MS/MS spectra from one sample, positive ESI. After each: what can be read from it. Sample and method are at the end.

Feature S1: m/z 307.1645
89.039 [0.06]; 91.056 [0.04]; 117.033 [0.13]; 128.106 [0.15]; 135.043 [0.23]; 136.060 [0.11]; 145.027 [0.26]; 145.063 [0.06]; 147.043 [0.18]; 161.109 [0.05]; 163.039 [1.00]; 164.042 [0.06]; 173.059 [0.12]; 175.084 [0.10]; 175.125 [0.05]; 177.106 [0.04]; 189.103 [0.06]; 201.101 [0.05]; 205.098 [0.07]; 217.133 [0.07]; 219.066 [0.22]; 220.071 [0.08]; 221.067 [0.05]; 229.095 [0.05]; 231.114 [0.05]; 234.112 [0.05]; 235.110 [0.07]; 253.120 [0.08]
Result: Ion C16H23N2O4+, likely [M+H]+ of C16H22N2O4; structure open. Class: Cinnamic acids and derivatives. Confidence 0.92. Retention 3.7 min.
Fragment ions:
m/z 89.039 C7H5+
m/z 117.033 C8H5O+ (loss of C8H18N2O3)
m/z 135.043 C8H7O2+ (loss of C8H16N2O2)
m/z 136.060 C4H10NO4+ (loss of C12H13N)
m/z 145.027 C9H5O2+ (loss of C7H18N2O2)
m/z 147.043 C9H7O2+ (loss of C7H16N2O2)
m/z 163.039 C9H7O3+ (loss of C7H16N2O)
m/z 173.059 C11H9O2+ (loss of C5H14N2O2)
m/z 189.103 C11H13N2O+ (loss of C5H10O3)
m/z 201.101 C12H13N2O+ (loss of C4H10O3)
m/z 217.133 C13H17N2O+ (loss of C3H6O3)
m/z 219.066 C12H11O4+ (loss of C4H12N2)
m/z 234.112 C13H16NO3+ (loss of C3H7NO)

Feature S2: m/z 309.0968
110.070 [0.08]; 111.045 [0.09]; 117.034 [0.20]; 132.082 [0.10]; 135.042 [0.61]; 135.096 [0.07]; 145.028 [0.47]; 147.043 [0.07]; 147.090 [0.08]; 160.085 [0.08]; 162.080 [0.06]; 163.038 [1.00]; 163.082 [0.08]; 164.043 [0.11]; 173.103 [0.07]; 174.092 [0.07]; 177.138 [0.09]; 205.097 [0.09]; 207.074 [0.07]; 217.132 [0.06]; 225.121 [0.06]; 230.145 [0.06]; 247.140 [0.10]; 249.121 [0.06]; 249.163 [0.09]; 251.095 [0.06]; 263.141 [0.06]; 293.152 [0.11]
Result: Composition C15H17O7+; not identified further. Class: Cinnamic acids and derivatives. Confidence 0.98. Retention 4.3 min.
Fragment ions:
m/z 145.028 C9H5O2+ (loss of C6H12O5)
m/z 147.043 C9H7O2+ (loss of C6H10O5)
m/z 163.038 C9H7O3+ (loss of C6H10O4)

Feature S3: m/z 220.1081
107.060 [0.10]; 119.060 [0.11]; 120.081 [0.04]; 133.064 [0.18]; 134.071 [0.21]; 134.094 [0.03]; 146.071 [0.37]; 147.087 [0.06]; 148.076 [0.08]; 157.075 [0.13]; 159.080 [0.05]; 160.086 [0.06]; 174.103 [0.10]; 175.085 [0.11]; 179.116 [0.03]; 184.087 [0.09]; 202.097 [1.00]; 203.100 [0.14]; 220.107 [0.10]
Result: Ion C11H14N3O2+, likely [M+H]+ of C11H13N3O2; structure open. Confidence 0.97. Retention 3.8 min.
Fragment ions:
m/z 107.060 C6H7N2+ (loss of C5H7NO2)
m/z 119.060 C7H7N2+ (loss of C4H7NO2)
m/z 133.064 C9H9O+ (loss of C2H5N3O)
m/z 134.071 C7H8N3+ (loss of C4H6O2)
m/z 146.071 C8H8N3+ (loss of C3H6O2)
m/z 157.075 C10H9N2+ (loss of CH5NO2)
m/z 160.086 C9H10N3+ (loss of C2H4O2)
m/z 174.103 C10H12N3+ (loss of CH2O2)
m/z 184.087 C11H10N3+ (loss of 2 H2O)
m/z 202.097 C11H12N3O+ (loss of H2O)
m/z 220.107 C11H14N3O2+ precursor

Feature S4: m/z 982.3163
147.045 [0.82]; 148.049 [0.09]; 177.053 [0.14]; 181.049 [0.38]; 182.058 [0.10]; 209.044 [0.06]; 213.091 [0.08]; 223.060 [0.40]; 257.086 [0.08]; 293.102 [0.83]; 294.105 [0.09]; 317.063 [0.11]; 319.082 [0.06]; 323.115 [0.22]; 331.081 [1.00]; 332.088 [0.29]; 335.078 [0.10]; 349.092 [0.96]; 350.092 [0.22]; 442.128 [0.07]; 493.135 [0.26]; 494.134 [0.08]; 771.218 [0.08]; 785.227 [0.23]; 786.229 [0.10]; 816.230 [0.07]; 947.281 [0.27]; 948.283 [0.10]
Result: Composition C44H56NO24+; not identified further. Another ion of the same compound would help confirm this. Confidence 0.90. Retention 5.0 min.
Fragment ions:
m/z 147.045 C9H7O2+
m/z 177.053 C10H9O3+
m/z 181.049 C9H9O4+
m/z 209.044 C10H9O5+
m/z 213.091 C14H13O2+
m/z 223.060 C11H11O5+
m/z 257.086 C8H17O9+
m/z 293.102 C15H17O6+
m/z 319.082 C16H15O7+
m/z 323.115 C19H17NO4+•
m/z 331.081 C17H15O7+
m/z 332.088 C17H16O7+•
m/z 349.092 C17H17O8+
m/z 350.092 C9H20NO13+
m/z 442.128 C26H20NO6+
m/z 493.135 C23H25O12+
m/z 494.134 C15H28NO17+
m/z 771.218 C30H43O23+
m/z 785.227 C38H41O18+ (loss of C6H15NO6)
m/z 947.281 C44H51O23+ (loss of H2O + NH3)

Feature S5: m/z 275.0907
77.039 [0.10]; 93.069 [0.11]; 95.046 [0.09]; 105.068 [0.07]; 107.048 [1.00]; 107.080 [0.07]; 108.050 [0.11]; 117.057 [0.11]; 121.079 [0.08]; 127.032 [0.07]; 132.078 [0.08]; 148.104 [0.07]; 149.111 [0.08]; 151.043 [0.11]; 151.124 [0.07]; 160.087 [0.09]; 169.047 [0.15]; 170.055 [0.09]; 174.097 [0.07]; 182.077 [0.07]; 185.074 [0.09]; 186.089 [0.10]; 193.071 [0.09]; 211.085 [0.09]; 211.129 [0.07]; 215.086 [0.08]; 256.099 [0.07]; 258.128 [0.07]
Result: Composition C15H15O5+; not identified further. Confidence 0.95. Retention 5.4 min.
Candidates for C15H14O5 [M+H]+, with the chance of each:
0.25 phloretin, O=C(CCc1ccc(O)cc1)c1c(O)cc(O)cc1O
0.75 not listed
Fragment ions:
m/z 93.069 C7H9+ (loss of C8H6O5)
m/z 107.048 C7H7O+ (loss of C8H8O4)

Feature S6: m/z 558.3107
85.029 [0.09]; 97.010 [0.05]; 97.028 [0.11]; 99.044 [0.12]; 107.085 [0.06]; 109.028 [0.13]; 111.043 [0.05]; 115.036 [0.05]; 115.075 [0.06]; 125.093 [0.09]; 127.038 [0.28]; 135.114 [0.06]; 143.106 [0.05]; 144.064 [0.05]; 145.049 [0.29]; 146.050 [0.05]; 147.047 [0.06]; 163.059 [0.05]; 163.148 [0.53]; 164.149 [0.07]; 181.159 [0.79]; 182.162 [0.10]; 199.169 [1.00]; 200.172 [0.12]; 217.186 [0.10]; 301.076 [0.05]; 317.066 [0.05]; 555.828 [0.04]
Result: Ion C24H48NO13+, likely [M+NH4]+ of C24H44O13; structure open. Confidence 0.94. Retention 5.5 min.
Fragment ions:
m/z 97.028 C5H5O2+
m/z 99.044 C5H7O2+
m/z 107.085 C8H11+
m/z 109.028 C6H5O2+
m/z 115.075 C6H11O2+
m/z 127.038 C6H7O3+
m/z 143.106 C8H15O2+
m/z 145.049 C6H9O4+
m/z 163.059 C6H11O5+
m/z 163.148 C12H19+
m/z 181.159 C12H21O+
m/z 199.169 C12H23O2+
m/z 301.076 C9H17O11+

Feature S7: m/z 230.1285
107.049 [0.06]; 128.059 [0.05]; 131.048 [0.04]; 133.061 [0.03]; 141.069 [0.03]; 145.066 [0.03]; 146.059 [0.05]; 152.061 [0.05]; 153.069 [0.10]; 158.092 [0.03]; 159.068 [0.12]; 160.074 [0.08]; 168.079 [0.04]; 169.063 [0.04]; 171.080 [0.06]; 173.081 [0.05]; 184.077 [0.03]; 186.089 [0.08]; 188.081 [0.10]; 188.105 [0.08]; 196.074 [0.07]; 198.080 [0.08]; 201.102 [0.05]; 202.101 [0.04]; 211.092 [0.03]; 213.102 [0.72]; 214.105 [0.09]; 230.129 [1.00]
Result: Ion C13H16N3O+, likely [M+H]+ of C13H15N3O; structure open. Confidence 0.94. Retention 4.3 min.
Fragment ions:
m/z 107.049 C7H7O+ (loss of C6H9N3)
m/z 131.048 C9H7O+ (loss of C4H9N3)
m/z 141.069 C11H9+ (loss of C2H7N3O)
m/z 146.059 C9H8NO+ (loss of C4H8N2)
m/z 153.069 C12H9+ (loss of CH7N3O)
m/z 159.068 C10H9NO+•
m/z 171.080 C12H11O+ (loss of CH5N3)
m/z 188.081 C10H10N3O+ (loss of C3H6)
m/z 201.102 C12H13N2O+ (loss of CH3N)
m/z 213.102 C13H13N2O+ (loss of NH3)
m/z 230.129 C13H16N3O+ precursor

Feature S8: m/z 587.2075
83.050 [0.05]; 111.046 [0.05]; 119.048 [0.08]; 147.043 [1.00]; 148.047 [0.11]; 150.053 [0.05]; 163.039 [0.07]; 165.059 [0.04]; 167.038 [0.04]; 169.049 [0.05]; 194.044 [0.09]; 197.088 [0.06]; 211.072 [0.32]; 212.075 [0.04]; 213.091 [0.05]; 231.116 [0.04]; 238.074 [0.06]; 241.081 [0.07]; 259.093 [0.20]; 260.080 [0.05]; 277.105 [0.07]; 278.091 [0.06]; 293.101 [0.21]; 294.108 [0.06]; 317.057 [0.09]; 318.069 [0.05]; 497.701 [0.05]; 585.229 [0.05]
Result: Not annotated. Retention 4.5 min.

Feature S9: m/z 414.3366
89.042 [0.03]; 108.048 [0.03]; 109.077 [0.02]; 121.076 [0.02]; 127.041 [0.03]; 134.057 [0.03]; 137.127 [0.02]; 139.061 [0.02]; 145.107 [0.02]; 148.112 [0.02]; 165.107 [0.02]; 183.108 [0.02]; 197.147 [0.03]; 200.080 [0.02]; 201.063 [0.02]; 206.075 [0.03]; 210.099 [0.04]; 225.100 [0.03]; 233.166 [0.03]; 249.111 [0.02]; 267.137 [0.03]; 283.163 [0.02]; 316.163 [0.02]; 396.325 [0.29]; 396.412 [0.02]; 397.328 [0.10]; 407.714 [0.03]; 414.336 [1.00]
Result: Composition C27H44NO2+; not identified further. Confidence 0.92. Retention 5.2 min.
Fragment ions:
m/z 148.112 C10H14N+
m/z 396.325 C27H42NO+ (loss of H2O)
m/z 414.336 C27H44NO2+ precursor

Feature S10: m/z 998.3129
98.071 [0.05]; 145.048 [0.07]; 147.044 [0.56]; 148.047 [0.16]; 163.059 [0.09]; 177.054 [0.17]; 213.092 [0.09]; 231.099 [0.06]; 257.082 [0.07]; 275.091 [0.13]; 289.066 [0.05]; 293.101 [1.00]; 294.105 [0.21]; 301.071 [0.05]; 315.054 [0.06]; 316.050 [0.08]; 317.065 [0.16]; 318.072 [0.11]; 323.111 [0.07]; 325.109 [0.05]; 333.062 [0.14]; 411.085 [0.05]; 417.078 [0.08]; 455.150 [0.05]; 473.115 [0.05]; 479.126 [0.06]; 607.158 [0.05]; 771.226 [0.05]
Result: No confident match or formula. Retention 5.3 min.

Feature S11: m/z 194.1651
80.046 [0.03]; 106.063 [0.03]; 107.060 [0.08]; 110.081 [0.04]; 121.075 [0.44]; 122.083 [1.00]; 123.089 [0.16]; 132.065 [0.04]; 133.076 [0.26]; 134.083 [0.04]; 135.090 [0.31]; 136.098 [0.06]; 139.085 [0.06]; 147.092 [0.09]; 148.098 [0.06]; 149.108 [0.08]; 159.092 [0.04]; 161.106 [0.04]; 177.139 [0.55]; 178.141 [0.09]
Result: Composition C11H20N3+; not identified further. Another ion of the same compound would help confirm this. Confidence 0.92. Retention 3.7 min.
Fragment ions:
m/z 107.060 C6H7N2+ (loss of C5H13N)
m/z 121.075 C7H9N2+ (loss of C4H11N)
m/z 122.083 C7H10N2+•
m/z 177.139 C11H17N2+ (loss of NH3)

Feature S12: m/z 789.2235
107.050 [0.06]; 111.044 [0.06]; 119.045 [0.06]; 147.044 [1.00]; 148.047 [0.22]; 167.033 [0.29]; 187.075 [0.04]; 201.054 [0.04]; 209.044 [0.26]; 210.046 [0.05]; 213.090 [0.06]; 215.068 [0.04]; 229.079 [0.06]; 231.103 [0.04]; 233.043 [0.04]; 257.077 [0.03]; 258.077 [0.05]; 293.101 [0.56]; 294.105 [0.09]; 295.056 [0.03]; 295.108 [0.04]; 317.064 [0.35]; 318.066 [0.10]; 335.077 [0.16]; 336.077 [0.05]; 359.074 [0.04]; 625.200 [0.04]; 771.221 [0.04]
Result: Ion C37H41O19+, likely [M+H]+ of C37H40O19; structure open. Class: Flavonoids. Confidence 0.96. Retention 4.9 min.
Fragment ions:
m/z 107.050 C7H7O+
m/z 111.044 C6H7O2+
m/z 147.044 C9H7O2+
m/z 167.033 C8H7O4+
m/z 187.075 C12H11O2+
m/z 209.044 C10H9O5+
m/z 213.090 C14H13O2+
m/z 293.101 C15H17O6+
m/z 317.064 C16H13O7+
m/z 335.077 C16H15O8+

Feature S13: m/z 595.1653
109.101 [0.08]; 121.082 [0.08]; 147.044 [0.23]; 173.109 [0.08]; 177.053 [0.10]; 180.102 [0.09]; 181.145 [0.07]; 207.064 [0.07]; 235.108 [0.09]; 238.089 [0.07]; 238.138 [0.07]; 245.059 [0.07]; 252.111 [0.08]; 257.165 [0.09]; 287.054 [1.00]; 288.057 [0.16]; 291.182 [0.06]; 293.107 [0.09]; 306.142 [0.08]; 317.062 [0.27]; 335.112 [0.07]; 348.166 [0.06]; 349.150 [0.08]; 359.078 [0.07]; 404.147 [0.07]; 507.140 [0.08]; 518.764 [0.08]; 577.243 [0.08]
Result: Composition C27H31O15+; not identified further. Class: Flavonoids. Confidence 1.00. Retention 5.2 min.
Fragment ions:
m/z 109.101 C8H13+
m/z 147.044 C9H7O2+
m/z 177.053 C10H9O3+
m/z 207.064 C11H11O4+
m/z 245.059 C17H9O2+
m/z 287.054 C15H11O6+
m/z 335.112 C17H19O7+
m/z 349.150 C15H25O9+

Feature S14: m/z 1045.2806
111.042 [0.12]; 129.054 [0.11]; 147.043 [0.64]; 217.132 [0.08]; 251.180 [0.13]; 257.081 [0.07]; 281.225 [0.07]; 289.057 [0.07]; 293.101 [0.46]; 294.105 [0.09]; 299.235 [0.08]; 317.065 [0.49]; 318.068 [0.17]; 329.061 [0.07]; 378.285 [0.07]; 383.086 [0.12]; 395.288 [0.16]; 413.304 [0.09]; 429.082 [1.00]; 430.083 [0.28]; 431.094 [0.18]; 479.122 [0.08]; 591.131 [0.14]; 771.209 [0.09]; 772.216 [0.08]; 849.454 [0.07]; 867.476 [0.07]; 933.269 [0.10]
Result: Composition C48H53O26+; not identified further. Confidence 0.94. Retention 5.2 min.
Fragment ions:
m/z 129.054 C6H9O3+
m/z 147.043 C9H7O2+
m/z 257.081 C15H13O4+
m/z 281.225 C21H29+
m/z 293.101 C15H17O6+
m/z 299.235 C21H31O+
m/z 317.065 C16H13O7+
m/z 413.304 C27H41O3+
m/z 429.082 C21H17O10+
m/z 431.094 C21H19O10+
m/z 479.122 C15H27O17+
m/z 591.131 C27H27O15+
m/z 771.209 C37H39O18+

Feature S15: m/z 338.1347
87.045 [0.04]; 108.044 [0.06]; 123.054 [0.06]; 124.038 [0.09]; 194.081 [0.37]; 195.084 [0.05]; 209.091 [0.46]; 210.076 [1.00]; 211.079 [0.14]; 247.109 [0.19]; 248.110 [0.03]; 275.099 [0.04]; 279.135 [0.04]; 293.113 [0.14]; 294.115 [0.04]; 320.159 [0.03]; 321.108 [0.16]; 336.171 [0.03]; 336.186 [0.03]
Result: Composition C15H20N3O6+; not identified further. Class: Carboxylic acids and derivatives. Confidence 0.97. Retention 3.8 min.
Fragment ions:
m/z 108.044 C6H6NO+
m/z 123.054 C6H7N2O+
m/z 124.038 C6H6NO2+
m/z 194.081 C10H12NO3+ (loss of C5H8N2O3)
m/z 209.091 C10H13N2O3+ (loss of C5H7NO3)
m/z 210.076 C10H12NO4+ (loss of C5H8N2O2)
m/z 293.113 C14H17N2O5+ (loss of CH3NO)
m/z 321.108 C15H17N2O6+ (loss of NH3)

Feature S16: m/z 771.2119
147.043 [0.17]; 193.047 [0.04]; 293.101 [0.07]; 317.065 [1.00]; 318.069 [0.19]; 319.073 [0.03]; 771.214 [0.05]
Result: Composition C37H39O18+; not identified further. Class: Flavonoids. Confidence 1.00. Retention 5.1 min.
Fragment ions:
m/z 147.043 C9H7O2+
m/z 293.101 C15H17O6+
m/z 317.065 C16H13O7+
m/z 771.214 C37H39O18+ precursor

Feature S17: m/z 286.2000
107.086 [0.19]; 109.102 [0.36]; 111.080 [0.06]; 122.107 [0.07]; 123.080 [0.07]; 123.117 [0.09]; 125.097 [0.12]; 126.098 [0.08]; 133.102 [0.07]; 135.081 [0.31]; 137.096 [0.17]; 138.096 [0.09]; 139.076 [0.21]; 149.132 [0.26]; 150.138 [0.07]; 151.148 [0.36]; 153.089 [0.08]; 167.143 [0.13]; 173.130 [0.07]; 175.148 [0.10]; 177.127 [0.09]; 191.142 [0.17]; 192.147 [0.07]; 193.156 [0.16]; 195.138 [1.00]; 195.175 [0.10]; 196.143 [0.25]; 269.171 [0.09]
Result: Ion C15H28NO4+, likely [M+NH4]+ of C15H24O4; structure open. Confidence 0.95. Retention 8.0 min.
Fragment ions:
m/z 107.086 C8H11+ (loss of C7H17NO4)
m/z 109.102 C8H13+ (loss of C7H15NO4)
m/z 111.080 C7H11O+ (loss of C8H17NO3)
m/z 123.080 C8H11O+ (loss of C7H17NO3)
m/z 123.117 C9H15+ (loss of C6H13NO4)
m/z 135.081 C9H11O+ (loss of C6H17NO3)
m/z 137.096 C9H13O+ (loss of C6H15NO3)
m/z 139.076 C8H11O2+ (loss of C7H17NO2)
m/z 149.132 C11H17+ (loss of C4H11NO4)
m/z 151.148 C11H19+ (loss of C4H9NO4)
m/z 167.143 C11H19O+ (loss of C4H9NO3)
m/z 175.148 C13H19+ (loss of C2H9NO4)
m/z 177.127 C12H17O+ (loss of C3H11NO3)
m/z 191.142 C13H19O+ (loss of C2H9NO3)
m/z 195.138 C12H19O2+ (loss of C3H9NO2)

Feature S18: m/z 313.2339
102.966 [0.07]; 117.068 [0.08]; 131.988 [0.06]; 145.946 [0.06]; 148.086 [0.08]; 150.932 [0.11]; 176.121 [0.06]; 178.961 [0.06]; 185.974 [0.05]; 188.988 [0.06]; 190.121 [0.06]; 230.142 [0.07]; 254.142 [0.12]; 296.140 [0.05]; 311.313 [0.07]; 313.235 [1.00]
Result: No annotation. Retention 8.7 min.

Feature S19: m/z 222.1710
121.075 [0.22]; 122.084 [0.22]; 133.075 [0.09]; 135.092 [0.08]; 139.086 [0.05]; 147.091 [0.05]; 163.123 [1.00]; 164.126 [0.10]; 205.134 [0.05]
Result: Ion C11H20N5+, likely [M+H]+ of C11H19N5; structure open. Confidence 0.94. Retention 3.9 min.
Fragment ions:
m/z 121.075 C7H9N2+ (loss of C4H11N3)
m/z 122.084 C7H10N2+•
m/z 133.075 C8H9N2+ (loss of C3H11N3)
m/z 135.092 C8H11N2+ (loss of C3H9N3)
m/z 147.091 C9H11N2+ (loss of C2H9N3)
m/z 163.123 C10H15N2+ (loss of CH5N3)

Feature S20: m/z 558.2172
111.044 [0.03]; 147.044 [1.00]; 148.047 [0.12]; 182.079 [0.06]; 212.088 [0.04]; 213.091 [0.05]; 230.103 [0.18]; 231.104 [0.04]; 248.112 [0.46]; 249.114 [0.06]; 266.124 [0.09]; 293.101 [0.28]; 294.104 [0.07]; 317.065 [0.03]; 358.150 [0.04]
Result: Ion C25H36NO13+, likely [M+H]+ of C25H35NO13; structure open. Confidence 0.92. Retention 4.4 min.
Fragment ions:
m/z 147.044 C9H7O2+
m/z 213.091 C14H13O2+
m/z 230.103 C10H16NO5+
m/z 248.112 C10H18NO6+
m/z 266.124 C10H20NO7+
m/z 293.101 C15H17O6+
m/z 358.150 C16H24NO8+

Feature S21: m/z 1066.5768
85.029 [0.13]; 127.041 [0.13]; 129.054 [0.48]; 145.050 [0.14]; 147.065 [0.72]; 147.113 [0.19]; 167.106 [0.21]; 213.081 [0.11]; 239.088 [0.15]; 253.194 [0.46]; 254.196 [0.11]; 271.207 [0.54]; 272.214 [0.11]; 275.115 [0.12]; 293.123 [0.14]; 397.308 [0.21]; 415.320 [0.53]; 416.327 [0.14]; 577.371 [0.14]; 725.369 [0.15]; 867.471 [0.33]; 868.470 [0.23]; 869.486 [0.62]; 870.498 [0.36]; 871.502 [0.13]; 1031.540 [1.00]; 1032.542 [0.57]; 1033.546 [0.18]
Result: Composition C51H88NO22+; not identified further. Class: Steroids and steroid derivatives. Confidence 1.00. Retention 5.8 min.
Fragment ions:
m/z 85.029 C4H5O2+
m/z 129.054 C6H9O3+
m/z 147.065 C6H11O4+
m/z 167.106 C10H15O2+
m/z 253.194 C19H25+
m/z 272.214 C19H28O+•
m/z 275.115 C15H17NO4+•
m/z 293.123 C12H21O8+
m/z 397.308 C27H41O2+
m/z 415.320 C27H43O3+
m/z 416.327 C27H44O3+•
m/z 725.369 C37H57O14+
m/z 868.470 C37H74NO21+ (loss of C14H14O)
m/z 869.486 C45H73O16+ (loss of C6H15NO6)
m/z 870.498 C48H72NO13+ (loss of C3H16O9)
m/z 1031.540 C51H83O21+ (loss of H2O + NH3)

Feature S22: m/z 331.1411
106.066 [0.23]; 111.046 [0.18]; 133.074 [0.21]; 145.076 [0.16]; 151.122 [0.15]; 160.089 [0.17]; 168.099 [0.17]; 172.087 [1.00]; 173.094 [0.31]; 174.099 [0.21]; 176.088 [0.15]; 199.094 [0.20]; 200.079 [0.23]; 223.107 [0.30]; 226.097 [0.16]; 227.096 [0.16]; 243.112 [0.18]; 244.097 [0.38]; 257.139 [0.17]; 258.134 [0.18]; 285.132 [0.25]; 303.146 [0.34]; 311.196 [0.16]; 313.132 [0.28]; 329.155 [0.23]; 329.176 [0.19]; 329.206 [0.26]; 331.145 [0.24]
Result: Ion C14H16FN8O+; neutral C14H15FN8O, RDBE 11; structure open. Retention 3.8 min.
Fragment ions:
m/z 106.066 C4H9FNO+
m/z 145.076 C9H9N2+ (loss of C5H7FN6O)
m/z 172.087 C10H10N3+ (loss of C4H6FN5O)
m/z 200.079 C9H8N6+•
m/z 243.112 C12H13N5O+•
m/z 244.097 C12H11FN5+ (loss of C2H5N3O)
m/z 258.134 C13H16N5O+ (loss of CFN3)
m/z 285.132 C13H15N7O+•
m/z 303.146 C13H16FN8+ (loss of CO)
m/z 313.132 C14H14FN8+ (loss of H2O)
m/z 331.145 C14H16FN8O+ precursor

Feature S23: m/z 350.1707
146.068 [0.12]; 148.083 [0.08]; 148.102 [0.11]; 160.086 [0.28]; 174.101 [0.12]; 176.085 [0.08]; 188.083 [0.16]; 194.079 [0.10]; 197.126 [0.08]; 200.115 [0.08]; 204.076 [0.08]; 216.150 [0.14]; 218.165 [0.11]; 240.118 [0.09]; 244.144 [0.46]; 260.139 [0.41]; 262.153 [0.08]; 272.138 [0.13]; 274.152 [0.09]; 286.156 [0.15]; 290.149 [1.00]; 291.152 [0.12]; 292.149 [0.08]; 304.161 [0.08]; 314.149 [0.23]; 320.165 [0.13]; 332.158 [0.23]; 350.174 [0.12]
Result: Ion C17H24N3O5+, likely [M+H]+ of C17H23N3O5; structure open. Confidence 0.92. Retention 4.5 min.
Fragment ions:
m/z 160.086 C9H10N3+ (loss of C8H14O5)
m/z 174.101 C10H12N3+ (loss of C7H12O5)
m/z 188.083 C12H12O2+•
m/z 204.076 C10H10N3O2+ (loss of C7H14O3)
m/z 218.165 C13H20N3+ (loss of C4H4O5)
m/z 244.144 C14H18N3O+ (loss of C3H6O4)
m/z 260.139 C14H18N3O2+ (loss of C3H6O3)
m/z 272.138 C15H18N3O2+ (loss of C2H6O3)
m/z 290.149 C15H20N3O3+ (loss of C2H4O2)
m/z 314.149 C17H20N3O3+ (loss of 2 H2O)
m/z 332.158 C17H22N3O4+ (loss of H2O)
m/z 350.174 C17H24N3O5+ precursor

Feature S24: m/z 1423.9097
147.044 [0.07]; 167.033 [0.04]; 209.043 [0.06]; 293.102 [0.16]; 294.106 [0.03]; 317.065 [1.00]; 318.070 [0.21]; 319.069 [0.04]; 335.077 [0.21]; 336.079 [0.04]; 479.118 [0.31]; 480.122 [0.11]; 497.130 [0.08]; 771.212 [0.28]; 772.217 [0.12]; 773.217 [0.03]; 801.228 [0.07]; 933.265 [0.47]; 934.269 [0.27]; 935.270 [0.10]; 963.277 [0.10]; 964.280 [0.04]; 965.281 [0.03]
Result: No annotation. Retention 4.9 min.

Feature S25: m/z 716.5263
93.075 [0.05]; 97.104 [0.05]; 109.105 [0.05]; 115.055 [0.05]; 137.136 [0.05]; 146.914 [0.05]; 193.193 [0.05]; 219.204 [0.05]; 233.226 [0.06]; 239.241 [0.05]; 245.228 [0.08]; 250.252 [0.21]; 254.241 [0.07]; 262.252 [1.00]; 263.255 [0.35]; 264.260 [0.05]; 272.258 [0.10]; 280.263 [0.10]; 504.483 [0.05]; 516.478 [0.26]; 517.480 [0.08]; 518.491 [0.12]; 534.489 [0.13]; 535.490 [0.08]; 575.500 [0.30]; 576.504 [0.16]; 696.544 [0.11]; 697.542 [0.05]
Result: Ion C39H75NO8P+, likely [M+H]+ of C39H74NO8P; structure open. Class: Glycerophospholipids. Confidence 0.90. Retention 12.4 min.
Fragment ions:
m/z 115.055 C9H7+
m/z 233.226 C17H29+
m/z 250.252 C17H32N+
m/z 262.252 C18H32N+
m/z 272.258 C16H34NO2+
m/z 280.263 C18H34NO+
m/z 516.478 C34H62NO2+
m/z 518.491 C34H64NO2+ (loss of C5H11O6P)
m/z 534.489 C34H64NO3+ (loss of C5H11O5P)
m/z 575.500 C37H67O4+ (loss of C2H8NO4P)

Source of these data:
Sample origin: Solanum tuberosum
Acquired on: maXis Impact
Method: C18 reversed-phase, positive polarity, maXis Impact
Strain: Purple Majesty
Material: potato tuber
Flesh color: Purple
Treatment: Fries
Project: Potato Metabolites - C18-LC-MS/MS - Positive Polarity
